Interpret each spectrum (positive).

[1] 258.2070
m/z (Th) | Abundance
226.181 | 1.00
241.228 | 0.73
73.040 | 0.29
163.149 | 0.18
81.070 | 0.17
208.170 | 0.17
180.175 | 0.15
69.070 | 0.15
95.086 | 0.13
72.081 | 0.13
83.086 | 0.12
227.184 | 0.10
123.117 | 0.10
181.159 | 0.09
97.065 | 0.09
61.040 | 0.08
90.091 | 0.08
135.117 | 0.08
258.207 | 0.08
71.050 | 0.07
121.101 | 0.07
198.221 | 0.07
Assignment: Ion C14H28NO3+, likely [M+H]+ of C14H27NO3; structure open. Estimated probability 0.90. Elutes at 4.3 min.
Assigned peaks: 258.207 precursor | 226.181 C13H24NO2+ (loss of CH4O) | 208.170 C13H22NO+ (loss of CH6O2) | 181.159 C12H21O+ (loss of C2H7NO2) | 180.175 C12H22N+ (loss of C2H6O3) | 163.149 C12H19+ (loss of C2H9NO3) | 135.117 C10H15+ | 123.117 C9H15+ | 121.101 C9H13+ | 97.065 C6H9O+ | 95.086 C7H11+ | 90.091 C4H12NO+ | 83.086 C6H11+ | 81.070 C6H9+ | 72.081 C4H10N+ | 71.050 C4H7O+ | 69.070 C5H9+

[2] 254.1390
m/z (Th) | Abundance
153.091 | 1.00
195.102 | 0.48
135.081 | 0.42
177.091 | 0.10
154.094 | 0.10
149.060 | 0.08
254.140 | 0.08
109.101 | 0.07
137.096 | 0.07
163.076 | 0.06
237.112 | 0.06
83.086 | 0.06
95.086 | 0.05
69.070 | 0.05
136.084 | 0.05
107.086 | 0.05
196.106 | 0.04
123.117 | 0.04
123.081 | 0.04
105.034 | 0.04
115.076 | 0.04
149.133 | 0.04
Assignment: Ion C13H20NO4+, likely [M+NH4]+ of C13H16O4; structure open. Likely class: Phenol esters. Estimated probability 0.98. Elutes at 4.3 min.
Assigned peaks: 254.140 precursor | 237.112 C13H17O4+ (loss of NH3) | 195.102 C11H15O3+ (loss of C2H5NO) | 177.091 C11H13O2+ (loss of C2H7NO2) | 163.076 C10H11O2+ (loss of C3H9NO2) | 153.091 C9H13O2+ | 149.060 C9H9O2+ | 137.096 C9H13O+ | 135.081 C9H11O+ | 109.101 C8H13+ | 107.086 C8H11+ | 95.086 C7H11+ | 83.086 C6H11+ | 69.070 C5H9+

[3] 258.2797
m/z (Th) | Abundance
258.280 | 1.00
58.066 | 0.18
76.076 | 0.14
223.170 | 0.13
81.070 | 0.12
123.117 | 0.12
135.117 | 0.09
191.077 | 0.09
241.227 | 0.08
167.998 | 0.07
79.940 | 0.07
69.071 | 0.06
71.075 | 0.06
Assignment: The ion is C16H36NO+. Estimated probability 0.93. Elutes at 4.4 min.
Assigned peaks: 258.280 precursor | 123.117 C9H15+ | 81.070 C6H9+ | 76.076 C3H10NO+ | 69.071 C5H9+ | 58.066 C3H8N+

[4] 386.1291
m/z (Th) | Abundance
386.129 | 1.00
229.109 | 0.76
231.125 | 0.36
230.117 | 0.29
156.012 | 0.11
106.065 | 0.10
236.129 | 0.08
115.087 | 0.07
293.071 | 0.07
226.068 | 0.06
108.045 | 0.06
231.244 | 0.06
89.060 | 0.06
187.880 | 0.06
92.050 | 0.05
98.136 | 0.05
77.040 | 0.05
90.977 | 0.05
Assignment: Ion C18H20N5O3S+, likely [M+H]+ of C18H19N5O3S; structure open. Estimated probability 0.96. Elutes at 4.4 min.
Assigned peaks: 386.129 precursor | 293.071 C12H13N4O3S+ (loss of C6H7N) | 231.125 C12H15N4O+ | 230.117 C14H16NO2+ | 229.109 C12H13N4O+ | 156.012 C6H6NO2S+ | 115.087 C5H11N2O+ | 108.045 C6H6NO+ | 106.065 C7H8N+ | 92.050 C6H6N+
Candidates for C18H19N5O3S [M+H]+, with the chance of each: Nc1ccc(S(=O)(=O)Nc2nc3ccccc3nc2N2CCOCC2)cc1: 0.11 | other: 0.89

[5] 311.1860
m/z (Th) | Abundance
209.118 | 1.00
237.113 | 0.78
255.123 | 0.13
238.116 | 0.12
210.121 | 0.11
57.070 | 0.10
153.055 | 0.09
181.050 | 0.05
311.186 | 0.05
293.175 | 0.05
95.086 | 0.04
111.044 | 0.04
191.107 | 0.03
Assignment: Ion formula probably C17H27O5+. Estimated probability 0.89. Elutes at 4.4 min.
Assigned peaks: 311.186 precursor | 293.175 C17H25O4+ (loss of H2O) | 255.123 C13H19O5+ (loss of C4H8) | 237.113 C13H17O4+ (loss of C4H10O) | 209.118 C12H17O3+ | 181.050 C9H9O4+ | 153.055 C8H9O3+ | 95.086 C7H11+ | 57.070 C4H9+

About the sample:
Species: Mus musculus
Mass spectrometer: Q Exactive
Preparation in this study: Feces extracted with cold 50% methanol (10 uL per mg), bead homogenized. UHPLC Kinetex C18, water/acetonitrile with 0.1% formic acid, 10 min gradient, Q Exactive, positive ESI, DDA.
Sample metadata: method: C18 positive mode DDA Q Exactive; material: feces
Study: Maternal Infant Mouse Antibiotics
Keywords: antibiotics, milk
Repository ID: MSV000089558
